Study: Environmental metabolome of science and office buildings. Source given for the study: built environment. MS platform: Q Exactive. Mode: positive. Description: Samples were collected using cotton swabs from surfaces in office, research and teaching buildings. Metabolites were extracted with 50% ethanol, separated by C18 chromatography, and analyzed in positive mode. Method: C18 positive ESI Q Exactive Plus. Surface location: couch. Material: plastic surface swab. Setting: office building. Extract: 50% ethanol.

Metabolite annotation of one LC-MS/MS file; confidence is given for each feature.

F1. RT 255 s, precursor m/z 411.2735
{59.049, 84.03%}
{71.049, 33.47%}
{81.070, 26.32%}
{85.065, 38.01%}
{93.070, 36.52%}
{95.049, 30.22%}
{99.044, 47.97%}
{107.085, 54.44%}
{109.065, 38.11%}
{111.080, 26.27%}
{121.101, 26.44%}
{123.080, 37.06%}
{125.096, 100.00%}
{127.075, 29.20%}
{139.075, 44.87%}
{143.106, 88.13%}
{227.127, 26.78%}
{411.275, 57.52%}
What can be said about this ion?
Ion formula C23H39O6+; adduct and structure open.
Peak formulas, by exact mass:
59.049 C3H7O+
71.049 C4H7O+
81.070 C6H9+
85.065 C5H9O+
93.070 C7H9+
95.049 C6H7O+
99.044 C5H7O2+
107.085 C8H11+
109.065 C7H9O+
111.080 C7H11O+
123.080 C8H11O+
127.075 C7H11O2+
139.075 C8H11O2+
143.106 C8H15O2+
227.127 C12H19O4+ loss of C11H20O2
411.275 C23H39O6+ (precursor)

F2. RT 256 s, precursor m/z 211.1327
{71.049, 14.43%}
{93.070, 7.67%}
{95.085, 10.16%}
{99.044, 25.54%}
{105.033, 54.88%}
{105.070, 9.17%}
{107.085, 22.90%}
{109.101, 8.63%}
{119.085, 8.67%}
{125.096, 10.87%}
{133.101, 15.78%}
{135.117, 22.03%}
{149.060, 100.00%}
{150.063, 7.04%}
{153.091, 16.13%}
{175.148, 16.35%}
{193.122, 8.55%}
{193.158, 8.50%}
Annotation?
Ion formula C12H19O3+; adduct and structure open.
Peak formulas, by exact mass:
71.049 C4H7O+ loss of C8H12O2
93.070 C7H9+ loss of C5H10O3
95.085 C7H11+ loss of C5H8O3
99.044 C5H7O2+ loss of C7H12O
105.033 C7H5O+ loss of C5H14O2
105.070 C8H9+ loss of C4H10O3
107.085 C8H11+ loss of C4H8O3
109.101 C8H13+ loss of C4H6O3
119.085 C9H11+ loss of C3H8O3
133.101 C10H13+ loss of C2H6O3
135.117 C10H15+ loss of C2H4O3
149.060 C9H9O2+ loss of C3H10O
153.091 C9H13O2+ loss of C3H6O
193.122 C12H17O2+ loss of H2O

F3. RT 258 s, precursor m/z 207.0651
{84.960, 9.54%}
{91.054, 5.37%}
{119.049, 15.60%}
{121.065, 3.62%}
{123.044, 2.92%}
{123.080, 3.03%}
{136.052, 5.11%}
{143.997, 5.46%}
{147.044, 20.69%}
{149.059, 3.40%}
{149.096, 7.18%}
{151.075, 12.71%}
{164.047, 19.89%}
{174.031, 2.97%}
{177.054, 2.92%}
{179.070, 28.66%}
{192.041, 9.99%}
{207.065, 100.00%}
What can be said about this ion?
Ion formula C11H11O4+; adduct and structure open.
Peak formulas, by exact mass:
91.054 C7H7+ loss of C4H4O4
119.049 C8H7O+ loss of C3H4O3
121.065 C8H9O+ loss of C3H2O3
123.044 C7H7O2+ loss of C4H4O2
123.080 C8H11O+ loss of C3O3
136.052 C8H8O2+•
147.044 C9H7O2+ loss of C2H4O2
149.059 C9H9O2+ loss of C2H2O2
151.075 C9H11O2+ loss of C2O2
164.047 C9H8O3+•
174.031 C10H6O3+•
177.054 C10H9O3+ loss of CH2O
179.070 C10H11O3+ loss of CO
192.041 C10H8O4+•
207.065 C11H11O4+ (precursor)

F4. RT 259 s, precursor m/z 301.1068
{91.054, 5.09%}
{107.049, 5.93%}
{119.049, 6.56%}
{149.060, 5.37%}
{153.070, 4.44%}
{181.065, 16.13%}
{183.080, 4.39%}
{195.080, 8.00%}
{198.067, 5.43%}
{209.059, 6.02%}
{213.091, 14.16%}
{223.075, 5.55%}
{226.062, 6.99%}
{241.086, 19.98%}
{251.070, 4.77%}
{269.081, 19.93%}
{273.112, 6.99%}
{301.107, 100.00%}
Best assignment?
Ion C17H17O5+, likely [M+H]+ of C17H16O5; structure open.
Peak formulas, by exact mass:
91.054 C7H7+
107.049 C7H7O+ loss of C10H10O4
119.049 C8H7O+ loss of C9H10O4
149.060 C9H9O2+ loss of C8H8O3
153.070 C12H9+ loss of C5H8O5
181.065 C13H9O+ loss of C4H8O4
183.080 C13H11O+ loss of C4H6O4
195.080 C14H11O+ loss of C3H6O4
198.067 C13H10O2+•
209.059 C14H9O2+ loss of C3H8O3
213.091 C14H13O2+ loss of C3H4O3
223.075 C15H11O2+ loss of C2H6O3
226.062 C14H10O3+•
241.086 C15H13O3+ loss of C2H4O2
251.070 C16H11O3+ loss of CH6O2
269.081 C16H13O4+ loss of CH4O
273.112 C16H17O4+ loss of CO
301.107 C17H17O5+ (precursor)

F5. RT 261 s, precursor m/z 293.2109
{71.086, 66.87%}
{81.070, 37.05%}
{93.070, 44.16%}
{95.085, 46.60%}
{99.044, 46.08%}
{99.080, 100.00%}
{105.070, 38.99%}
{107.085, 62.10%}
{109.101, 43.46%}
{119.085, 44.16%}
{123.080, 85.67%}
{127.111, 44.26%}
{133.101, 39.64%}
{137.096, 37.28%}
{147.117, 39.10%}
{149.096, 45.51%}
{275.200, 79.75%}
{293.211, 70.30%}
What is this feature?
Ion formula C18H29O3+; adduct and structure open.
Peak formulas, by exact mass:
71.086 C5H11+
81.070 C6H9+
93.070 C7H9+
95.085 C7H11+ loss of C11H18O3
99.044 C5H7O2+ loss of C13H22O
99.080 C6H11O+ loss of C12H18O2
105.070 C8H9+ loss of C10H20O3
107.085 C8H11+ loss of C10H18O3
109.101 C8H13+ loss of C10H16O3
119.085 C9H11+ loss of C9H18O3
123.080 C8H11O+ loss of C10H18O2
127.111 C8H15O+ loss of C10H14O2
133.101 C10H13+ loss of C8H16O3
137.096 C9H13O+ loss of C9H16O2
147.117 C11H15+ loss of C7H14O3
149.096 C10H13O+ loss of C8H16O2
275.200 C18H27O2+ loss of H2O
293.211 C18H29O3+ (precursor)

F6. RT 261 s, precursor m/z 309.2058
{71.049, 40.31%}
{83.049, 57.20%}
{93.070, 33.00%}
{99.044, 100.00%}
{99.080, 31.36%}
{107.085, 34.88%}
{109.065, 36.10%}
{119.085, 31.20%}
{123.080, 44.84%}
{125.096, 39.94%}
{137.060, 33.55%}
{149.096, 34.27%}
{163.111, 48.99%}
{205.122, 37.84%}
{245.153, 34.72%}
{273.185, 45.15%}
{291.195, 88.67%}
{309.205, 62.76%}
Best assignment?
Ion C18H29O4+, likely [M+H]+ of C18H28O4; structure open.
Peak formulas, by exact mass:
71.049 C4H7O+
83.049 C5H7O+
93.070 C7H9+
99.044 C5H7O2+
99.080 C6H11O+
107.085 C8H11+
109.065 C7H9O+
119.085 C9H11+ loss of C9H18O4
123.080 C8H11O+ loss of C10H18O3
137.060 C8H9O2+ loss of C10H20O2
149.096 C10H13O+ loss of C8H16O3
163.111 C11H15O+ loss of C7H14O3
205.122 C13H17O2+ loss of C5H12O2
245.153 C16H21O2+ loss of C2H8O2
273.185 C18H25O2+ loss of 2 H2O
291.195 C18H27O3+ loss of H2O
309.205 C18H29O4+ (precursor)

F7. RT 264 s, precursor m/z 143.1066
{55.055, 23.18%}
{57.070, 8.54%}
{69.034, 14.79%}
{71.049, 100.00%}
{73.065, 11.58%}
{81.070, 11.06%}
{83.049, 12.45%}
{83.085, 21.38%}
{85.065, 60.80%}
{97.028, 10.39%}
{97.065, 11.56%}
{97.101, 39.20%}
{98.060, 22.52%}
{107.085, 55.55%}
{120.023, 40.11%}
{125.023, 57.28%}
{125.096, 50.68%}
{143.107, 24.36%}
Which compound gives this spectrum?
Ion formula C8H15O2+; adduct and structure open.
Peak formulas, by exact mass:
55.055 C4H7+ loss of C4H8O2
57.070 C4H9+ loss of C4H6O2
69.034 C4H5O+ loss of C4H10O
71.049 C4H7O+ loss of C4H8O
73.065 C4H9O+ loss of C4H6O
81.070 C6H9+ loss of C2H6O2
83.049 C5H7O+ loss of C3H8O
83.085 C6H11+ loss of C2H4O2
85.065 C5H9O+ loss of C3H6O
97.065 C6H9O+ loss of C2H6O
97.101 C7H13+ loss of CH2O2
107.085 C8H11+ loss of 2 H2O
143.107 C8H15O2+ (precursor)

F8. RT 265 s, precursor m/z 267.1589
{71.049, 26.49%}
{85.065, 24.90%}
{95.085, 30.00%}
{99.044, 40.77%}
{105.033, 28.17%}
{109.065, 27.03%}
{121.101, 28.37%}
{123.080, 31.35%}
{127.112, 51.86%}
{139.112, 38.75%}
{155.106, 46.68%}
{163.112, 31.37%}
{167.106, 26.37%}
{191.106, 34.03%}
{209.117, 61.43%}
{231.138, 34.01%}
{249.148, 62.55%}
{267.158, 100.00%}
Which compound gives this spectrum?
Ion formula C15H23O4+; adduct and structure open.
Peak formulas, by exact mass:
71.049 C4H7O+ loss of C11H16O3
85.065 C5H9O+ loss of C10H14O3
95.085 C7H11+ loss of C8H12O4
99.044 C5H7O2+ loss of C10H16O2
105.033 C7H5O+ loss of C8H18O3
109.065 C7H9O+ loss of C8H14O3
123.080 C8H11O+ loss of C7H12O3
127.112 C8H15O+ loss of C7H8O3
139.112 C9H15O+ loss of C6H8O3
155.106 C9H15O2+ loss of C6H8O2
163.112 C11H15O+ loss of C4H8O3
167.106 C10H15O2+ loss of C5H8O2
191.106 C12H15O2+ loss of C3H8O2
209.117 C12H17O3+ loss of C3H6O
231.138 C15H19O2+ loss of 2 H2O
249.148 C15H21O3+ loss of H2O
267.158 C15H23O4+ (precursor)

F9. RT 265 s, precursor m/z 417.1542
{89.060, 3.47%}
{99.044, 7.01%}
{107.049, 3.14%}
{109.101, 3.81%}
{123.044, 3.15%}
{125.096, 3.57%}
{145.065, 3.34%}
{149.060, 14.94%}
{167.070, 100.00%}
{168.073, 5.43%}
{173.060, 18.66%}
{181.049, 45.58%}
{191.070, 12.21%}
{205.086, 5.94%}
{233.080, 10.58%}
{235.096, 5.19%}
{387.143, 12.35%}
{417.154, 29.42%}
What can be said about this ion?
Ion formula C22H25O8+; adduct and structure open.
Peak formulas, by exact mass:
99.044 C5H7O2+
149.060 C9H9O2+
167.070 C9H11O3+
173.060 C11H9O2+
181.049 C9H9O4+
191.070 C11H11O3+
205.086 C12H13O3+
233.080 C13H13O4+ loss of C9H12O4
235.096 C13H15O4+ loss of C9H10O4
387.143 C21H23O7+ loss of CH2O
417.154 C22H25O8+ (precursor)

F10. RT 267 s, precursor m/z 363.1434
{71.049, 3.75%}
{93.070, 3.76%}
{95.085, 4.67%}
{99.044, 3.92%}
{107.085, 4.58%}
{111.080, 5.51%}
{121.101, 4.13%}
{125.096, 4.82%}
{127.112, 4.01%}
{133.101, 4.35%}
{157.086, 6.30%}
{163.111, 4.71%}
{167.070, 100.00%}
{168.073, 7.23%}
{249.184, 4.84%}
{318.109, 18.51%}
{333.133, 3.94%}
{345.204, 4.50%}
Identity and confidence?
Ion C19H23O7+, likely [M+H]+ of C19H22O7; structure open.
Peak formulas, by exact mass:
95.085 C7H11+
107.085 C8H11+
111.080 C7H11O+
127.112 C8H15O+
133.101 C10H13+
157.086 C8H13O3+
163.111 C11H15O+
167.070 C9H11O3+ loss of C10H12O4
318.109 C17H18O6+•

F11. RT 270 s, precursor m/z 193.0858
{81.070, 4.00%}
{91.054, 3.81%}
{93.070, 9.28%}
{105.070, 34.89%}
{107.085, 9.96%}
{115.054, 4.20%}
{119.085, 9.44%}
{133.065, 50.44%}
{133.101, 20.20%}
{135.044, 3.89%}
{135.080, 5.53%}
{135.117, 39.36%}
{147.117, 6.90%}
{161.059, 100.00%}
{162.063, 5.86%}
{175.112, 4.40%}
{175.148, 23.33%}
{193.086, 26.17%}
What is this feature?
Ion formula C11H13O3+; adduct and structure open.
Peak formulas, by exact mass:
81.070 C6H9+ loss of C5H4O3
93.070 C7H9+ loss of C4H4O3
105.070 C8H9+ loss of C3H4O3
107.085 C8H11+ loss of C3H2O3
115.054 C9H7+ loss of C2H6O3
119.085 C9H11+ loss of C2H2O3
133.065 C9H9O+ loss of C2H4O2
135.080 C9H11O+ loss of C2H2O2
161.059 C10H9O2+ loss of CH4O
193.086 C11H13O3+ (precursor)

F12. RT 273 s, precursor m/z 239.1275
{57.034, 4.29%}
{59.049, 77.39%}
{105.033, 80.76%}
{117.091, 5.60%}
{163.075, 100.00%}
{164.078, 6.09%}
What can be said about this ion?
Ion C13H19O4+, likely [M+H]+ of C13H18O4; structure open. Likely class: Benzene and substituted derivatives.
Structure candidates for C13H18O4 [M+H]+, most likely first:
1-(1-hydroxypropan-2-yloxy)propan-2-yl benzoate, CC(CO)OCC(C)OC(=O)c1ccccc1 (5%)
3-(3-hydroxypropoxy)propyl benzoate, O=C(OCCCOCCCO)c1ccccc1 (4%)
1-(2-hydroxypropoxy)propan-2-yl benzoate, CC(O)COCC(C)OC(=O)c1ccccc1 (3%)
something else (88%)
Peak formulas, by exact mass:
57.034 C3H5O+ loss of C10H14O3
59.049 C3H7O+ loss of C10H12O3
105.033 C7H5O+ loss of C6H14O3
117.091 C6H13O2+ loss of C7H6O2
163.075 C10H11O2+ loss of C3H8O2

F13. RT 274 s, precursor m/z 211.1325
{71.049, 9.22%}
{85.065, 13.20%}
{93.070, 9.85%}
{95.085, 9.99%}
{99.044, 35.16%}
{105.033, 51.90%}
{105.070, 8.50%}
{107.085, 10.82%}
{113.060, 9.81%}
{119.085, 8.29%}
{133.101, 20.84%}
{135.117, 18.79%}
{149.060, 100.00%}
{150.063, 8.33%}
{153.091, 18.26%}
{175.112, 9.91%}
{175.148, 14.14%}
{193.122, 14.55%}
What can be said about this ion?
Ion formula C12H19O3+; adduct and structure open.
Peak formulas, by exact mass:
71.049 C4H7O+ loss of C8H12O2
85.065 C5H9O+ loss of C7H10O2
93.070 C7H9+ loss of C5H10O3
95.085 C7H11+ loss of C5H8O3
99.044 C5H7O2+ loss of C7H12O
105.033 C7H5O+ loss of C5H14O2
105.070 C8H9+ loss of C4H10O3
107.085 C8H11+ loss of C4H8O3
113.060 C6H9O2+ loss of C6H10O
119.085 C9H11+ loss of C3H8O3
133.101 C10H13+ loss of C2H6O3
135.117 C10H15+ loss of C2H4O3
149.060 C9H9O2+ loss of C3H10O
153.091 C9H13O2+ loss of C3H6O
175.112 C12H15O+ loss of 2 H2O
193.122 C12H17O2+ loss of H2O

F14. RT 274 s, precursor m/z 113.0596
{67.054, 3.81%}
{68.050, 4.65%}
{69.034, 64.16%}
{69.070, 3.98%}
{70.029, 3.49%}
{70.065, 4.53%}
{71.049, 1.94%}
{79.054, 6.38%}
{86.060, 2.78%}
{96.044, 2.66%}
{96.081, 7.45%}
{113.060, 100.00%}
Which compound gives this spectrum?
Ion formula C6H9O2+; adduct and structure open.
Structure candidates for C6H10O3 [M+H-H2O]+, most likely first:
(Hydroxyethyl)methacrylate, C=C(C)C(=O)OCCO (39%)
something else (61%)
Peak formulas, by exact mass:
67.054 C5H7+ loss of CH2O2
69.034 C4H5O+ loss of C2H4O
69.070 C5H9+ loss of CO2
113.060 C6H9O2+ (precursor)

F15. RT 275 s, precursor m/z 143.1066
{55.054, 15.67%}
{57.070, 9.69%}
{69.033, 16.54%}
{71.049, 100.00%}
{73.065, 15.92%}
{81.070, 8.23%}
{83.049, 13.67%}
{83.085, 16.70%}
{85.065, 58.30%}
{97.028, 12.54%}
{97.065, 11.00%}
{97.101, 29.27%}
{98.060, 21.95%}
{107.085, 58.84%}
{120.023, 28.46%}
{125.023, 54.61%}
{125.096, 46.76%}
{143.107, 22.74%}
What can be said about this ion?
Ion formula C8H15O2+; adduct and structure open.
Peak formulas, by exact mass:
55.054 C4H7+ loss of C4H8O2
57.070 C4H9+ loss of C4H6O2
69.033 C4H5O+ loss of C4H10O
71.049 C4H7O+ loss of C4H8O
73.065 C4H9O+ loss of C4H6O
81.070 C6H9+ loss of C2H6O2
83.049 C5H7O+ loss of C3H8O
83.085 C6H11+ loss of C2H4O2
85.065 C5H9O+ loss of C3H6O
97.065 C6H9O+ loss of C2H6O
97.101 C7H13+ loss of CH2O2
107.085 C8H11+ loss of 2 H2O
143.107 C8H15O2+ (precursor)

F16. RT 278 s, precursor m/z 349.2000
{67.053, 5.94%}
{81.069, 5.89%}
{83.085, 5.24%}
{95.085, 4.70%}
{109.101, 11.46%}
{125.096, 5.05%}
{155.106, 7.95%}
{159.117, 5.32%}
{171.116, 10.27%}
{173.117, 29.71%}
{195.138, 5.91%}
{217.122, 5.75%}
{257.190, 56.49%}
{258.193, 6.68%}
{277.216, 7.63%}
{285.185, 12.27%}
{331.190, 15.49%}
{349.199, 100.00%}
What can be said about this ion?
Ion formula C20H29O5+; adduct and structure open.
Peak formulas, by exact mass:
67.053 C5H7+
81.069 C6H9+
83.085 C6H11+
95.085 C7H11+
109.101 C8H13+
155.106 C9H15O2+ loss of C11H14O3
159.117 C12H15+ loss of C8H14O5
171.116 C13H15+ loss of C7H14O5
173.117 C9H17O3+ loss of C11H12O2
195.138 C12H19O2+ loss of C8H10O3
217.122 C14H17O2+ loss of C6H12O3
257.190 C18H25O+ loss of C2H4O4
277.216 C18H29O2+ loss of C2O3
285.185 C19H25O2+ loss of CH2O2 + H2O
331.190 C20H27O4+ loss of H2O
349.199 C20H29O5+ (precursor)

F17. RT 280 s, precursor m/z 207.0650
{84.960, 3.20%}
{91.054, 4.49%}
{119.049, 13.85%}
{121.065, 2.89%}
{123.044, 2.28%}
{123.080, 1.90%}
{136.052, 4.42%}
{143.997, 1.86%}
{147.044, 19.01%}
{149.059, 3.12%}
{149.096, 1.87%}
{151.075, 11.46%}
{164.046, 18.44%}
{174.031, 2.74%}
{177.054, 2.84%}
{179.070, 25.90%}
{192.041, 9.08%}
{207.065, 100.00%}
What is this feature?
Ion C11H11O4+, likely [M+H]+ of C11H10O4; structure open.
Peak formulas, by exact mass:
91.054 C7H7+ loss of C4H4O4
119.049 C8H7O+ loss of C3H4O3
121.065 C8H9O+ loss of C3H2O3
123.044 C7H7O2+ loss of C4H4O2
123.080 C8H11O+ loss of C3O3
136.052 C8H8O2+•
147.044 C9H7O2+ loss of C2H4O2
149.059 C9H9O2+ loss of C2H2O2
151.075 C9H11O2+ loss of C2O2
164.046 C9H8O3+•
174.031 C10H6O3+•
177.054 C10H9O3+ loss of CH2O
179.070 C10H11O3+ loss of CO
192.041 C10H8O4+•
207.065 C11H11O4+ (precursor)

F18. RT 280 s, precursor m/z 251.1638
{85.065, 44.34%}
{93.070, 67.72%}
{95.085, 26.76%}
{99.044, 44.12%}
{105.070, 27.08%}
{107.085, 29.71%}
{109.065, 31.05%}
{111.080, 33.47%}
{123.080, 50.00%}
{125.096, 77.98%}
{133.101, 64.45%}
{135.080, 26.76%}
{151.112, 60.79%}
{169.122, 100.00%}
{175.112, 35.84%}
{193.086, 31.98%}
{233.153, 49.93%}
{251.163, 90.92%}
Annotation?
Ion formula C15H23O3+; adduct and structure open.
Peak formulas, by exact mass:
85.065 C5H9O+ loss of C10H14O2
93.070 C7H9+ loss of C8H14O3
95.085 C7H11+ loss of C8H12O3
99.044 C5H7O2+ loss of C10H16O
105.070 C8H9+ loss of C7H14O3
107.085 C8H11+ loss of C7H12O3
109.065 C7H9O+ loss of C8H14O2
111.080 C7H11O+ loss of C8H12O2
123.080 C8H11O+ loss of C7H12O2
133.101 C10H13+ loss of C5H10O3
135.080 C9H11O+ loss of C6H12O2
151.112 C10H15O+ loss of C5H8O2
169.122 C10H17O2+ loss of C5H6O
175.112 C12H15O+ loss of C3H8O2
193.086 C11H13O3+ loss of C4H10
233.153 C15H21O2+ loss of H2O
251.163 C15H23O3+ (precursor)

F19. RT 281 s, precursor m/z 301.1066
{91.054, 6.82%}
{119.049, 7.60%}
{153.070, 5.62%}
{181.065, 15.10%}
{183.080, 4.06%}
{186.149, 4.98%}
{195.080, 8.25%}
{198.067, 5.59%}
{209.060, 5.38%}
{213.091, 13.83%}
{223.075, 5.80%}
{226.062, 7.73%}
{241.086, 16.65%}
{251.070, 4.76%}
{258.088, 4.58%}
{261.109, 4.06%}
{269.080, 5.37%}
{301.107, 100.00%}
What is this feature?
Ion C17H17O5+, likely [M+H]+ of C17H16O5; structure open.
Peak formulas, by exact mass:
91.054 C7H7+
119.049 C8H7O+ loss of C9H10O4
153.070 C12H9+ loss of C5H8O5
181.065 C13H9O+ loss of C4H8O4
183.080 C13H11O+ loss of C4H6O4
195.080 C14H11O+ loss of C3H6O4
198.067 C13H10O2+•
209.060 C14H9O2+ loss of C3H8O3
213.091 C14H13O2+ loss of C3H4O3
223.075 C15H11O2+ loss of C2H6O3
226.062 C14H10O3+•
241.086 C15H13O3+ loss of C2H4O2
251.070 C16H11O3+ loss of CH6O2
258.088 C15H14O4+•
269.080 C16H13O4+ loss of CH4O
301.107 C17H17O5+ (precursor)

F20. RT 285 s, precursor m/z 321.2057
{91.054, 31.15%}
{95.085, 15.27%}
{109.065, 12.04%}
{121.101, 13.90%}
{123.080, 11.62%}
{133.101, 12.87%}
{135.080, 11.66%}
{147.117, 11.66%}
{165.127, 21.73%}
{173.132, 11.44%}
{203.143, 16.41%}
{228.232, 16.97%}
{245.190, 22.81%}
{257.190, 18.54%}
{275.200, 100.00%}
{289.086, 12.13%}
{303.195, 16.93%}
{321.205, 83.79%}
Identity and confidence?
Ion C19H29O4+, likely [M+H]+ of C19H28O4; structure open.
Structure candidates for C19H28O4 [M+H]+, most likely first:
CC1(C(=O)O)CCCC2(C)C3CCC4(O)CC3(CCC12)CC4=O (8%)
Oryzalide A, CC1(C)C(=O)OC(O)C2(C)C1CCC13CC(CCC12)C1(C)OC31 (6%)
something else (86%)
Peak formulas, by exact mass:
91.054 C7H7+
95.085 C7H11+
109.065 C7H9O+
123.080 C8H11O+ loss of C11H18O3
133.101 C10H13+ loss of C9H16O4
135.080 C9H11O+ loss of C10H18O3
147.117 C11H15+ loss of C8H14O4
165.127 C11H17O+ loss of C8H12O3
173.132 C13H17+ loss of C6H12O4
203.143 C14H19O+ loss of C5H10O3
245.190 C17H25O+ loss of C2H4O3
257.190 C18H25O+ loss of CH2O2 + H2O
275.200 C18H27O2+ loss of CH2O2
303.195 C19H27O3+ loss of H2O
321.205 C19H29O4+ (precursor)

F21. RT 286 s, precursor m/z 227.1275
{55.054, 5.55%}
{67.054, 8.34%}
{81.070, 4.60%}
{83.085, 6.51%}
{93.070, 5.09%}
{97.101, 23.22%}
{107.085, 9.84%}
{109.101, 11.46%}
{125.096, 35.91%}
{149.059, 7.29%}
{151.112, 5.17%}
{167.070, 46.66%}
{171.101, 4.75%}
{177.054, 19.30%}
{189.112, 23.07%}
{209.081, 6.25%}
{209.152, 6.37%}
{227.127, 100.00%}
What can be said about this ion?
Ion formula C12H19O4+; adduct and structure open. Possibly formed in the source.
Peak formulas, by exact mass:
55.054 C4H7+ loss of C8H12O4
67.054 C5H7+ loss of C7H12O4
81.070 C6H9+ loss of C6H10O4
83.085 C6H11+ loss of C6H8O4
93.070 C7H9+ loss of C5H10O4
97.101 C7H13+ loss of C5H6O4
107.085 C8H11+ loss of C4H8O4
109.101 C8H13+ loss of C4H6O4
149.059 C9H9O2+ loss of C3H10O2
151.112 C10H15O+ loss of C2H4O3
167.070 C9H11O3+ loss of C3H8O
171.101 C9H15O3+ loss of C3H4O
189.112 C9H17O4+ loss of C3H2
227.127 C12H19O4+ (precursor)

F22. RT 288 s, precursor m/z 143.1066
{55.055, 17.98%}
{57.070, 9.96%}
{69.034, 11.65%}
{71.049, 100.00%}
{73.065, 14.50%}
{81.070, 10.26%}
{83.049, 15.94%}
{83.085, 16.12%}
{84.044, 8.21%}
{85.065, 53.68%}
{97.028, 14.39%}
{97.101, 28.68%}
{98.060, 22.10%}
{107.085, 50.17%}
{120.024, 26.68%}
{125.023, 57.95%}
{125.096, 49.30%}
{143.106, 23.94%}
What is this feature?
Ion formula C8H15O2+; adduct and structure open.
Peak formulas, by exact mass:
55.055 C4H7+ loss of C4H8O2
57.070 C4H9+ loss of C4H6O2
69.034 C4H5O+ loss of C4H10O
71.049 C4H7O+ loss of C4H8O
73.065 C4H9O+ loss of C4H6O
81.070 C6H9+ loss of C2H6O2
83.049 C5H7O+ loss of C3H8O
83.085 C6H11+ loss of C2H4O2
85.065 C5H9O+ loss of C3H6O
97.101 C7H13+ loss of CH2O2
107.085 C8H11+ loss of 2 H2O
143.106 C8H15O2+ (precursor)

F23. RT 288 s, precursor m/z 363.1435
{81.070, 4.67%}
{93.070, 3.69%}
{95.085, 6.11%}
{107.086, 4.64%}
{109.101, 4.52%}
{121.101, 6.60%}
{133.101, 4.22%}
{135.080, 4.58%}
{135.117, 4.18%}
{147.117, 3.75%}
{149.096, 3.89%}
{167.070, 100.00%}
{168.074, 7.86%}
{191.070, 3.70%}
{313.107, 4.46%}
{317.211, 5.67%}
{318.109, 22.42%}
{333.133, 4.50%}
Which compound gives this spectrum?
Ion C19H23O7+, likely [M+H]+ of C19H22O7; structure open.
Peak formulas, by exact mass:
81.070 C6H9+
95.085 C7H11+
107.086 C8H11+
109.101 C8H13+
133.101 C10H13+
135.080 C9H11O+
135.117 C10H15+
167.070 C9H11O3+ loss of C10H12O4
313.107 C18H17O5+ loss of CH6O2
318.109 C17H18O6+•
333.133 C18H21O6+ loss of CH2O

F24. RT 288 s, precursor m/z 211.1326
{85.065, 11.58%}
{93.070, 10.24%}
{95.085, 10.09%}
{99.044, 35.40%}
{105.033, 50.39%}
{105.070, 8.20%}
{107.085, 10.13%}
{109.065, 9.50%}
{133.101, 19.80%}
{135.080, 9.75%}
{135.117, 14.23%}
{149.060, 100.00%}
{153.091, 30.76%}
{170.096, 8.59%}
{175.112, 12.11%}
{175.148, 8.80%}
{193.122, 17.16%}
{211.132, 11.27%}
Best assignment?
Ion formula C12H19O3+; adduct and structure open.
Peak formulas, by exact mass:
85.065 C5H9O+ loss of C7H10O2
93.070 C7H9+ loss of C5H10O3
95.085 C7H11+ loss of C5H8O3
99.044 C5H7O2+ loss of C7H12O
105.033 C7H5O+ loss of C5H14O2
105.070 C8H9+ loss of C4H10O3
107.085 C8H11+ loss of C4H8O3
109.065 C7H9O+ loss of C5H10O2
133.101 C10H13+ loss of C2H6O3
135.080 C9H11O+ loss of C3H8O2
135.117 C10H15+ loss of C2H4O3
149.060 C9H9O2+ loss of C3H10O
153.091 C9H13O2+ loss of C3H6O
175.112 C12H15O+ loss of 2 H2O
193.122 C12H17O2+ loss of H2O
211.132 C12H19O3+ (precursor)

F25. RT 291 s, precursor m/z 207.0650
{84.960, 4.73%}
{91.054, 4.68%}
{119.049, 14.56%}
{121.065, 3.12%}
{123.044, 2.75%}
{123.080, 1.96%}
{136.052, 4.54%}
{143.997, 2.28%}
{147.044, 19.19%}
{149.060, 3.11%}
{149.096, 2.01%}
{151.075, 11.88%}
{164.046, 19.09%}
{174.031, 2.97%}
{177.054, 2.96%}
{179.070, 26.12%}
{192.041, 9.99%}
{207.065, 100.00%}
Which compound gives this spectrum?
Ion C11H11O4+, likely [M+H]+ of C11H10O4; structure open.
Peak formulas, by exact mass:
91.054 C7H7+ loss of C4H4O4
119.049 C8H7O+ loss of C3H4O3
121.065 C8H9O+ loss of C3H2O3
123.044 C7H7O2+ loss of C4H4O2
123.080 C8H11O+ loss of C3O3
136.052 C8H8O2+•
147.044 C9H7O2+ loss of C2H4O2
149.060 C9H9O2+ loss of C2H2O2
151.075 C9H11O2+ loss of C2O2
164.046 C9H8O3+•
174.031 C10H6O3+•
177.054 C10H9O3+ loss of CH2O
179.070 C10H11O3+ loss of CO
192.041 C10H8O4+•
207.065 C11H11O4+ (precursor)

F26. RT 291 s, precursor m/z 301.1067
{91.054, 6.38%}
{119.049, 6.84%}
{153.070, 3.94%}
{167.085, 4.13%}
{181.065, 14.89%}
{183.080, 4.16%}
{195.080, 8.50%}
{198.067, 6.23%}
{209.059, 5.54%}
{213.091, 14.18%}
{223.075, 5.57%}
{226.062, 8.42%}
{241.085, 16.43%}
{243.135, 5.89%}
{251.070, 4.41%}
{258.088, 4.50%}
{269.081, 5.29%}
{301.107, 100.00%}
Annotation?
Ion C17H17O5+, likely [M+H]+ of C17H16O5; structure open.
Peak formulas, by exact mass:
91.054 C7H7+
119.049 C8H7O+ loss of C9H10O4
153.070 C12H9+ loss of C5H8O5
167.085 C13H11+ loss of C4H6O5
181.065 C13H9O+ loss of C4H8O4
183.080 C13H11O+ loss of C4H6O4
195.080 C14H11O+ loss of C3H6O4
198.067 C13H10O2+•
209.059 C14H9O2+ loss of C3H8O3
213.091 C14H13O2+ loss of C3H4O3
223.075 C15H11O2+ loss of C2H6O3
226.062 C14H10O3+•
241.085 C15H13O3+ loss of C2H4O2
251.070 C16H11O3+ loss of CH6O2
258.088 C15H14O4+•
269.081 C16H13O4+ loss of CH4O
301.107 C17H17O5+ (precursor)

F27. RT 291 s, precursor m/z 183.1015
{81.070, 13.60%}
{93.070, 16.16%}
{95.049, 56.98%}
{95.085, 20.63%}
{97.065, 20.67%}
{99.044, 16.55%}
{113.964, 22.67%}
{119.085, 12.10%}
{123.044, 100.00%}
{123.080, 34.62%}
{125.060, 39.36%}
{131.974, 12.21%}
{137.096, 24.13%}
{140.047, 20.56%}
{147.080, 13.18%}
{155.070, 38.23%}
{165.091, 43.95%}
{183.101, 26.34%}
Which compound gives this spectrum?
Ion formula C10H15O3+; adduct and structure open.
Peak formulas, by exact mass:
81.070 C6H9+ loss of C4H6O3
93.070 C7H9+ loss of C3H6O3
95.049 C6H7O+ loss of C4H8O2
95.085 C7H11+ loss of C3H4O3
97.065 C6H9O+ loss of C4H6O2
99.044 C5H7O2+ loss of C5H8O
119.085 C9H11+ loss of CH2O2 + H2O
123.044 C7H7O2+ loss of C3H8O
123.080 C8H11O+ loss of C2H4O2
125.060 C7H9O2+ loss of C3H6O
137.096 C9H13O+ loss of CH2O2
140.047 C7H8O3+•
147.080 C10H11O+ loss of 2 H2O
155.070 C8H11O3+ loss of C2H4
165.091 C10H13O2+ loss of H2O
183.101 C10H15O3+ (precursor)

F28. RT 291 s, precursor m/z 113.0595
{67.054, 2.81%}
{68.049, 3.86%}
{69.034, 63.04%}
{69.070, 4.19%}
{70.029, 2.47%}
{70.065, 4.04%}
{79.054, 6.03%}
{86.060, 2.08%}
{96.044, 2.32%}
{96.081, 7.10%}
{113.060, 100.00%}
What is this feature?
Ion formula C6H9O2+; adduct and structure open. Possibly formed in the source.
Peak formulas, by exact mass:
67.054 C5H7+ loss of CH2O2
69.034 C4H5O+ loss of C2H4O
69.070 C5H9+ loss of CO2
113.060 C6H9O2+ (precursor)

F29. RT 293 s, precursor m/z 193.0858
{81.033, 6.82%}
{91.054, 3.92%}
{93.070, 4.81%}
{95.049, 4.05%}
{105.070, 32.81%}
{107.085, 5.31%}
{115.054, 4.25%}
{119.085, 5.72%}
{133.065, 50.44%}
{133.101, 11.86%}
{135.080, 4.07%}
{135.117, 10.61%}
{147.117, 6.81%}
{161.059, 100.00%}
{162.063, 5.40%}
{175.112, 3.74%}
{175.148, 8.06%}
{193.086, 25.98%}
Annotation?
Ion formula C11H13O3+; adduct and structure open.
Peak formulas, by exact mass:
81.033 C5H5O+ loss of C6H8O2
93.070 C7H9+ loss of C4H4O3
95.049 C6H7O+ loss of C5H6O2
105.070 C8H9+ loss of C3H4O3
107.085 C8H11+ loss of C3H2O3
115.054 C9H7+ loss of C2H6O3
119.085 C9H11+ loss of C2H2O3
133.065 C9H9O+ loss of C2H4O2
135.080 C9H11O+ loss of C2H2O2
161.059 C10H9O2+ loss of CH4O
193.086 C11H13O3+ (precursor)
